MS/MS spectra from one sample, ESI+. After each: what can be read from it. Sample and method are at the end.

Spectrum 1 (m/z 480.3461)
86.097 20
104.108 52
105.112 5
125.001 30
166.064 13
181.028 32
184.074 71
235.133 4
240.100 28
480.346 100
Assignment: Likely formula C24H50NO6P ([M+H]+, ion C24H51NO6P+). Likely class: Glycerophospholipids. RT 438 s.
Assigned peaks: 86.097: C5H12N+ | 104.108: C5H14NO+ | 125.001: C2H6O4P+ | 166.064: C5H13NO3P+ | 181.028: C5H10O5P+ | 184.074: C5H15NO4P+ | 235.133: C14H19O3+ | 240.100: C8H19NO5P+ | 480.346: C24H51NO6P+ (precursor)

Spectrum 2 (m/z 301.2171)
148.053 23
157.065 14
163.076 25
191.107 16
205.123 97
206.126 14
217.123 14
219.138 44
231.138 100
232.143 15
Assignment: The ion is C20H29O2+. RT 443 s.
Assigned peaks: 148.053: C9H8O2+• | 157.065: C11H9O+ | 163.076: C10H11O2+ | 191.107: C12H15O2+ | 205.123: C13H17O2+ loss of C7H12 | 217.123: C14H17O2+ loss of C6H12 | 219.138: C14H19O2+ loss of C6H10 | 231.138: C15H19O2+ loss of C5H10
Chance of each structure for C20H28O2 [M+H]+: C=C(C)c1cc2c(c(OC)c1O)C1(C)CCCC(C)(C)C1C2: 0.09 | COc1c(C(C)C)cc2c(c1O)C1=C(CC2)C(C)(C)CCC1 (in silico): 0.03 | not listed: 0.88

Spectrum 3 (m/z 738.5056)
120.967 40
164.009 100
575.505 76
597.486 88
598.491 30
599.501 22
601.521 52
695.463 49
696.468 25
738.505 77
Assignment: The ion is C39H74NNaO8P+. Likely class: Glycerophospholipids. RT 586 s.
Assigned peaks: 164.009: C2H8NNaO4P+ | 597.486: C37H66NaO4+ | 599.501: C37H68NaO4+ | 601.521: C37H70NaO4+ | 695.463: C37H69NaO8P+ loss of C2H5N | 738.505: C39H74NNaO8P+ (precursor)

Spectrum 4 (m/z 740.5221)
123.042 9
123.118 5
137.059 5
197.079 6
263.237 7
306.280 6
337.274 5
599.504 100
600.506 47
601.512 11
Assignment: Level 3: PE 36:4 | C41H74NO8P | [M+H]+. RT 523 s.
Assigned peaks: 123.118: C9H15+ | 306.280: C20H36NO+ | 337.274: C21H37O3+ | 599.504: C39H67O4+

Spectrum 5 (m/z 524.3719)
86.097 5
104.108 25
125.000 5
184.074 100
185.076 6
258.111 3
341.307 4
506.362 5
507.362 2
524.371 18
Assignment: lysophosphatidylcholine; LPC 18:0; C26H54NO7P; [M+H]+. RT 460 s.
Assigned peaks: 86.097: C5H12N+ | 104.108: C5H14NO+ | 125.000: C2H6O4P+ | 184.074: C5H15NO4P+ | 506.362: C26H53NO6P+ loss of H2O | 524.371: C26H55NO7P+ (precursor)

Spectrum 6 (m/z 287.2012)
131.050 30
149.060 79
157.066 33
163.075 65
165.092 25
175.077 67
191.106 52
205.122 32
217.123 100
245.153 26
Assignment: The ion is C19H27O2+. Likely class: Prenol lipids. RT 427 s.
Assigned peaks: 131.050: C9H7O+ | 149.060: C9H9O2+ | 157.066: C11H9O+ | 163.075: C10H11O2+ | 165.092: C10H13O2+ | 175.077: C11H11O2+ | 205.122: C13H17O2+ loss of C6H10 | 217.123: C14H17O2+ loss of C5H10

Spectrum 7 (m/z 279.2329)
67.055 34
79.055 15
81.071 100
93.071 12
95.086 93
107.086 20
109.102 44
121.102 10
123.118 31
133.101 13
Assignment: The ion is C18H31O2+. Likely class: Fatty Acyls. RT 484 s.
Assigned peaks: 67.055: C5H7+ | 79.055: C6H7+ | 81.071: C6H9+ | 93.071: C7H9+ | 95.086: C7H11+ | 107.086: C8H11+ | 109.102: C8H13+ | 121.102: C9H13+ | 123.118: C9H15+ | 133.101: C10H13+

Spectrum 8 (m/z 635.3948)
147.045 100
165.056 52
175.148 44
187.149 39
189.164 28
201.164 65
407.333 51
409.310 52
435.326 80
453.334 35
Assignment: Likely formula C39H54O7 ([M+H]+, ion C39H55O7+). RT 432 s.
Assigned peaks: 147.045: C9H7O2+ | 165.056: C9H9O3+ | 175.148: C13H19+ | 187.149: C14H19+ | 189.164: C14H21+ | 201.164: C15H21+ | 407.333: C29H43O+ | 409.310: C28H41O2+ | 435.326: C30H43O2+

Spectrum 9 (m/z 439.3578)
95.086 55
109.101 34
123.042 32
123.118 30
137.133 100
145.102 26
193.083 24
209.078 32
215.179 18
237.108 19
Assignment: The ion is C30H47O2+. RT 494 s.
Assigned peaks: 95.086: C7H11+ | 109.101: C8H13+ | 123.118: C9H15+ | 137.133: C10H17+ | 145.102: C11H13+
Chance of each structure for C30H48O3 [M+H-H2O]+: Betulinic Acid, C=C(C)C1CCC2(C(=O)O)CCC3(C)C(CCC4C5(C)CCC(O)C(C)(C)C5CCC43C)C12: 0.11 | not listed: 0.89

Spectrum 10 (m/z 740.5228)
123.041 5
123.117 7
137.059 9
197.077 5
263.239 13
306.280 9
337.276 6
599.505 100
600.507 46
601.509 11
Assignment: PE 36:4, C41H74NO8P, [M+H]+; phosphatidylethanolamine by its class-specific fragments. RT 525 s.
Assigned peaks: 123.117: C9H15+ | 306.280: C20H36NO+ | 337.276: C21H37O3+ | 599.505: C39H67O4+

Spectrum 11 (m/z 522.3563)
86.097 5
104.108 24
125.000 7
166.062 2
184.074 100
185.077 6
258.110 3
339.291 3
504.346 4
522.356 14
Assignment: Fragments are those of a lysophosphatidylcholine. Mass fits LPC 18:1, C26H52NO7P, as [M+H]+. RT 430 s.
Assigned peaks: 86.097: C5H12N+ | 104.108: C5H14NO+ | 125.000: C2H6O4P+ | 184.074: C5H15NO4P+ | 504.346: C26H51NO6P+ loss of H2O | 522.356: C26H53NO7P+ (precursor)

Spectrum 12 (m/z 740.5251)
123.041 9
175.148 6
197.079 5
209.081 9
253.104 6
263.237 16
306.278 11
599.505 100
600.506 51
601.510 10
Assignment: Lipid: PE 36:4 (C41H74NO8P, [M+H]+). RT 443 s.
Assigned peaks: 263.237: C18H31O+ | 599.505: C39H67O4+

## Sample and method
Organism listed for the study: Homo sapiens
Instrument: maXis
Material: CIAO_food_mix
Method: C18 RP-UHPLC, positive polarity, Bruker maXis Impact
Extract: ethanol
Project: CIAO C18-LC-MS/MS Positive Polarity
